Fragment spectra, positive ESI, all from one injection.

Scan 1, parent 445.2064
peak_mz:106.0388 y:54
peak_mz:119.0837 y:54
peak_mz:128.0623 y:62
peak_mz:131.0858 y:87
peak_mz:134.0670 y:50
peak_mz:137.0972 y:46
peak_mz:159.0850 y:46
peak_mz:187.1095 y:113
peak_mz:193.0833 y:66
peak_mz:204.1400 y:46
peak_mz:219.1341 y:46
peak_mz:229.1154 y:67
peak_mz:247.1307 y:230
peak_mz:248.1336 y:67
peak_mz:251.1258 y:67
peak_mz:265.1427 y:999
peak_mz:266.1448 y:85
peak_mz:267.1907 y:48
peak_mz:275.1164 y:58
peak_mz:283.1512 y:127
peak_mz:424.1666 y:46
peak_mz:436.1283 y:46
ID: The ion is C21H33O10+. tR 2.2 min.
Assigned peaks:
- 283.1512 C15H23O5+ (loss of C6H10O5)
- 265.1427 C15H21O4+ (loss of C6H12O6)
- 251.1258 C14H19O4+ (loss of C7H14O6)
- 247.1307 C15H19O3+ (loss of C6H14O7)
- 219.1341 C14H19O2+
- 193.0833 C11H13O3+
- 187.1095 C13H15O+
- 137.0972 C9H13O+
- 131.0858 C10H11+
- 119.0837 C9H11+
Ranked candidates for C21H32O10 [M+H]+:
- 20% dihydrophaseic acid 4-O-glucoside, CC(C=CC1(O)C2(C)COC1(C)CC(OC1OC(CO)C(O)C(O)C1O)C2)=CC(=O)O
- 80% none of these

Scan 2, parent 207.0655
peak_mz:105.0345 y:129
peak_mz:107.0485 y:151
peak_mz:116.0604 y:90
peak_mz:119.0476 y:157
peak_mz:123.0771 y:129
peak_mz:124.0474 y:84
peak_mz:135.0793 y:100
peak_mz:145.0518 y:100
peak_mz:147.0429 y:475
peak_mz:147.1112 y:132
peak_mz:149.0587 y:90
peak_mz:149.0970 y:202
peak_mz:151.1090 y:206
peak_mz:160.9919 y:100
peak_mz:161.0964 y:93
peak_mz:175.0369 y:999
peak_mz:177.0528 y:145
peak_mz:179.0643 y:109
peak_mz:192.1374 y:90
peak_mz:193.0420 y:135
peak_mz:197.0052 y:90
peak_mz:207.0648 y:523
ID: The ion is C11H11O4+. tR 2.7 min.
Assigned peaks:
- 207.0648 C11H11O4+ precursor
- 177.0528 C10H9O3+ (loss of CH2O)
- 175.0369 C10H7O3+ (loss of CH4O)
- 149.0587 C9H9O2+ (loss of C2H2O2)
- 147.0429 C9H7O2+ (loss of C2H4O2)
- 135.0793 C9H11O+ (loss of C2O3)
- 119.0476 C8H7O+ (loss of C3H4O3)
- 107.0485 C7H7O+ (loss of C4H4O3)
- 105.0345 C7H5O+ (loss of C4H6O3)

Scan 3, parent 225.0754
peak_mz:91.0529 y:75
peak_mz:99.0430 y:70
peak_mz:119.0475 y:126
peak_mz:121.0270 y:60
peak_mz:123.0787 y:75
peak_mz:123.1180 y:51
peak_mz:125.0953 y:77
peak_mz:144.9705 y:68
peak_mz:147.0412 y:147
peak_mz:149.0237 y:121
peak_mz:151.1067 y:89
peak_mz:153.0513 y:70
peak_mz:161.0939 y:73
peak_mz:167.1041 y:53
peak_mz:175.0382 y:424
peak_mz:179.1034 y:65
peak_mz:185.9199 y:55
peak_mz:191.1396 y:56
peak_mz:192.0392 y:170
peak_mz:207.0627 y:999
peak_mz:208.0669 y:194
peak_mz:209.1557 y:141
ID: The ion is C11H13O5+. tR 2.7 min.
Assigned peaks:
- 207.0627 C11H11O4+ (loss of H2O)
- 175.0382 C10H7O3+ (loss of CH6O2)
- 149.0237 C8H5O3+ (loss of C3H8O2)
- 125.0953 C8H13O+ (loss of C3O4)
- 123.0787 C8H11O+ (loss of C3H2O4)
- 121.0270 C7H5O2+ (loss of C4H8O3)
- 119.0475 C8H7O+ (loss of C3H6O4)
- 99.0430 C5H7O2+ (loss of C6H6O3)
- 91.0529 C7H7+ (loss of C4H6O5)
Ranked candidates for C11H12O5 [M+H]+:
- 20% Sinapic acid, COc1cc(C=CC(=O)O)cc(OC)c1O
- 5% 3-(3-hydroxy-4,5-dimethoxyphenyl)prop-2-enoic acid, COc1cc(C=CC(=O)O)cc(O)c1OC
- 4% 3-(2-hydroxy-3,4-dimethoxyphenyl)prop-2-enoic acid, COc1ccc(C=CC(=O)O)c(O)c1OC
- 71% none of these

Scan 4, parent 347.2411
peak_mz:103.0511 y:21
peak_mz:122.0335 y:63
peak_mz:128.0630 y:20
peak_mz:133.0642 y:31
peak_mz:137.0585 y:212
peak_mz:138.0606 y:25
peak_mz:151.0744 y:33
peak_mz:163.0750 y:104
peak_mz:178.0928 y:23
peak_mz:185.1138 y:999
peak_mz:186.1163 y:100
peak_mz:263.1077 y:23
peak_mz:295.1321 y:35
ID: The ion is C16H36NaO6+. tR 2.9 min.
Assigned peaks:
- 185.1138 C8H18NaO3+ (loss of C8H18O3)

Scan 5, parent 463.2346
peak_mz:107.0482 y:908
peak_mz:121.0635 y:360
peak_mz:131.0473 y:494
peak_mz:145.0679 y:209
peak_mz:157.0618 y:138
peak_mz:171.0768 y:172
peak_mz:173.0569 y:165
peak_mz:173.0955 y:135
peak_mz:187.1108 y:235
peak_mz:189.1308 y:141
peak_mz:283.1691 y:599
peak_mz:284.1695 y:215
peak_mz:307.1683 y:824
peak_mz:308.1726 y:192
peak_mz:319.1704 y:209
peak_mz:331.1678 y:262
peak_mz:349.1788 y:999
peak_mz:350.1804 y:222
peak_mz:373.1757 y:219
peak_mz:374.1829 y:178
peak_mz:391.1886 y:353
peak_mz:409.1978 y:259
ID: Ion C25H35O8+, likely [M+H]+ of C25H34O8; structure open. tR 3.5 min.
Assigned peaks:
- 409.1978 C25H29O5+ (loss of 3 H2O)
- 391.1886 C25H27O4+ (loss of H8O4)
- 373.1757 C25H25O3+ (loss of H10O5)
- 349.1788 C23H25O3+ (loss of C2H10O5)
- 331.1678 C23H23O2+ (loss of C2H12O6)
- 283.1691 C19H23O2+ (loss of C6H12O6)
- 187.1108 C13H15O+
- 173.0955 C12H13O+
- 173.0569 C11H9O2+
- 131.0473 C9H7O+
- 121.0635 C8H9O+
- 107.0482 C7H7O+
Ranked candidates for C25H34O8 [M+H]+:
- 10% OCC1OC(OC(CCCCc2ccc(O)cc2)CCc2ccc(O)cc2)C(O)C(O)C1O
- 90% none of these

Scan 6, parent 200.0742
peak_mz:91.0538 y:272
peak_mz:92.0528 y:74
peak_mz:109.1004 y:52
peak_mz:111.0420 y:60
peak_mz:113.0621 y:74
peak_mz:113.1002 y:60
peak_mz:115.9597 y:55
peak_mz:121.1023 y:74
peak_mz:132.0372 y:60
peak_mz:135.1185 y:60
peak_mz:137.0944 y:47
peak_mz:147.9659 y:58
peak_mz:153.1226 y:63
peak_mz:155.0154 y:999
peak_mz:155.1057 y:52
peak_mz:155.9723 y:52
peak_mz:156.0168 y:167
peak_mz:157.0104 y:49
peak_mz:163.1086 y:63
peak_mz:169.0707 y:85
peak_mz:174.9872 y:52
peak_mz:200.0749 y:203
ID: The ion is C9H14NO2S+. Class: Benzene and substituted derivatives. tR 3.7 min.
Assigned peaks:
- 200.0749 C9H14NO2S+ precursor
- 155.0154 C7H7O2S+ (loss of C2H7N)
- 137.0944 C9H13O+ (loss of HNOS)
- 121.1023 C9H13+ (loss of HNO2S)
- 111.0420 C6H7O2+ (loss of C3H7NS)
- 109.1004 C8H13+ (loss of CHNO2S)
- 92.0528 C3H10NS+ (loss of C6H4O2)
- 91.0538 C7H7+ (loss of C2H7NO2S)

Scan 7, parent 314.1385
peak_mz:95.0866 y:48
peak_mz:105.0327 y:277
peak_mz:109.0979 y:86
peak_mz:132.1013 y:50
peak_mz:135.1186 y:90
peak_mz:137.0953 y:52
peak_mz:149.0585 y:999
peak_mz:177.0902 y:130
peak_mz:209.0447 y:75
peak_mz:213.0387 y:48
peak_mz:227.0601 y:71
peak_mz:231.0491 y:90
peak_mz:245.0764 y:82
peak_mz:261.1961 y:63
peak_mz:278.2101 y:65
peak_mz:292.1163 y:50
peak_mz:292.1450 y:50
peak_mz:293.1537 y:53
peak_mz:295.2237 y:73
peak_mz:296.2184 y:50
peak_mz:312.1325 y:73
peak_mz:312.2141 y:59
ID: The ion is C18H20NO4+. tR 5.0 min.
Assigned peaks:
- 177.0902 C11H13O2+ (loss of C7H7NO2)
- 149.0585 C9H9O2+ (loss of C9H11NO2)
- 137.0953 C9H13O+ (loss of C9H7NO3)
- 132.1013 C6H14NO2+ (loss of C12H6O2)
- 105.0327 C7H5O+
- 95.0866 C7H11+

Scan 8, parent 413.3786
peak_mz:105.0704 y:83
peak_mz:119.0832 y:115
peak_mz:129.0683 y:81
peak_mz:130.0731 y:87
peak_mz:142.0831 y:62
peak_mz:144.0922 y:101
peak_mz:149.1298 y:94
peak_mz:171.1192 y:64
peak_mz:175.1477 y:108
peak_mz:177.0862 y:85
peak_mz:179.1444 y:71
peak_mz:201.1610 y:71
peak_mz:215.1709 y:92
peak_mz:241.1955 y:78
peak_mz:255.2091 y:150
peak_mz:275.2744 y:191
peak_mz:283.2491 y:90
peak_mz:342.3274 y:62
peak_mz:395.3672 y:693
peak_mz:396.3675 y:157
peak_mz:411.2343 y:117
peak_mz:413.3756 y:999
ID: The ion is C29H49O+. tR 6.9 min.
Assigned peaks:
- 413.3756 C29H49O+ precursor
- 395.3672 C29H47+ (loss of H2O)
- 275.2744 C20H35+ (loss of C9H14O)
- 255.2091 C19H27+ (loss of C10H22O)
- 241.1955 C18H25+ (loss of C11H24O)
- 201.1610 C15H21+
- 175.1477 C13H19+
- 149.1298 C11H17+
- 129.0683 C10H9+
- 119.0832 C9H11+
- 105.0704 C8H9+
Ranked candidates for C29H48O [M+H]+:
- 17% 4,4-dimethyl-8,14-cholestadien-3beta-ol, CC(C)CCCC(C)C1CC=C2C3=C(CCC21C)C1(C)CCC(O)C(C)(C)C1CC3
- 5% Conicasterol, C=C1C(O)CCC2(C)C1CCC1=C3CCC(C(C)CCC(C)C(C)C)C3(C)CCC12
- 78% none of these

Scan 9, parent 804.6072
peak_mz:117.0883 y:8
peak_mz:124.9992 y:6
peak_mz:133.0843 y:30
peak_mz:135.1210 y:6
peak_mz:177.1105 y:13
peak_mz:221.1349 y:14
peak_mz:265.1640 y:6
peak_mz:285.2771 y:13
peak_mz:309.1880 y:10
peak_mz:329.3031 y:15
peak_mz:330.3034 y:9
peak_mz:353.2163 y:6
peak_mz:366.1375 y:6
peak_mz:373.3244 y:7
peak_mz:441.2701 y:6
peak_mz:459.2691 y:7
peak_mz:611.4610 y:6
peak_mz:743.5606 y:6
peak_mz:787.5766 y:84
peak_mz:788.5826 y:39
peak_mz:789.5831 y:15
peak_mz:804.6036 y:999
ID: Ion C40H86NO14+, likely [M+NH4]+ of C40H82O14; structure open. Class: Organooxygen compounds. tR 7.2 min.
Assigned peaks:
- 804.6036 C40H86NO14+ precursor
- 787.5766 C40H83O14+ (loss of NH3)
- 366.1375 C14H24NO10+
- 353.2163 C16H33O8+
- 329.3031 C20H41O3+
- 309.1880 C14H29O7+
- 285.2771 C18H37O2+
- 265.1640 C12H25O6+
- 221.1349 C10H21O5+
- 177.1105 C8H17O4+
- 133.0843 C6H13O3+
Ranked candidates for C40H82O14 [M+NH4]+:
- 41% CCCCCCCCCCCCCCOCCOCCOCCOCCOCCOCCOCCOCCOCCOCCOCCOCCOCCO
- 59% none of these

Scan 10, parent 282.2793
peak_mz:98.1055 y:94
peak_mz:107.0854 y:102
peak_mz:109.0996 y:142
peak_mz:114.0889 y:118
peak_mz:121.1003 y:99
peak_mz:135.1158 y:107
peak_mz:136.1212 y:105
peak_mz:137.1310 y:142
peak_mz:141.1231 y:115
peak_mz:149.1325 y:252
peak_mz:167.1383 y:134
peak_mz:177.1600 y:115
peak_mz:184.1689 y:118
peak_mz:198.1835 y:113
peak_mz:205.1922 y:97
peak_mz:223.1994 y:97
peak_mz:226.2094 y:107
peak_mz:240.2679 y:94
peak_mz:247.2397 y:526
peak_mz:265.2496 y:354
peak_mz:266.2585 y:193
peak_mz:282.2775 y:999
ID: The ion is C18H36NO+. tR 7.2 min.
Assigned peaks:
- 282.2775 C18H36NO+ precursor
- 265.2496 C18H33O+ (loss of NH3)
- 247.2397 C18H31+ (loss of H2O + NH3)
- 240.2679 C16H34N+ (loss of C2H2O)
- 205.1922 C15H25+ (loss of C3H11NO)
- 198.1835 C12H24NO+ (loss of C6H12)
- 184.1689 C11H22NO+ (loss of C7H14)
- 149.1325 C11H17+ (loss of C7H19NO)
- 137.1310 C10H17+ (loss of C8H19NO)
- 135.1158 C10H15+ (loss of C8H21NO)
- 121.1003 C9H13+ (loss of C9H23NO)
- 114.0889 C6H12NO+ (loss of C12H24)
- 109.0996 C8H13+ (loss of C10H23NO)
- 107.0854 C8H11+ (loss of C10H25NO)

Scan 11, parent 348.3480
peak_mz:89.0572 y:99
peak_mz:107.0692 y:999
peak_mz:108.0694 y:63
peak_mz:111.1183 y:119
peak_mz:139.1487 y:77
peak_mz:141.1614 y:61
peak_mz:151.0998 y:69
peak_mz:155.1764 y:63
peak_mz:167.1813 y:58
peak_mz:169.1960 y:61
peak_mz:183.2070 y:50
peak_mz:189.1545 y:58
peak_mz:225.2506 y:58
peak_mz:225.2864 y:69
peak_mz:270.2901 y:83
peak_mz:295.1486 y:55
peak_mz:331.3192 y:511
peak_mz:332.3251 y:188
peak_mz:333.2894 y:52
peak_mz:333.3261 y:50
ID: Ion C20H46NO3+, likely [M+NH4]+ of C20H42O3; structure open. tR 8.1 min.
Assigned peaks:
- 331.3192 C20H43O3+ (loss of NH3)
- 169.1960 C12H25+ (loss of C8H21NO3)
- 141.1614 C10H21+
- 139.1487 C10H19+
- 107.0692 C4H11O3+
Ranked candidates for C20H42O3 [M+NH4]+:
- 34% 2-(2-hexadecoxyethoxy)ethanol, CCCCCCCCCCCCCCCCOCCOCCO
- 3% CC(C)CCCCCCCCCCCCCOCCOCCO (in silico)
- 63% none of these

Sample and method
Organism: Homo sapiens
Mass spectrometer: maXis
Material: skin swab
Title: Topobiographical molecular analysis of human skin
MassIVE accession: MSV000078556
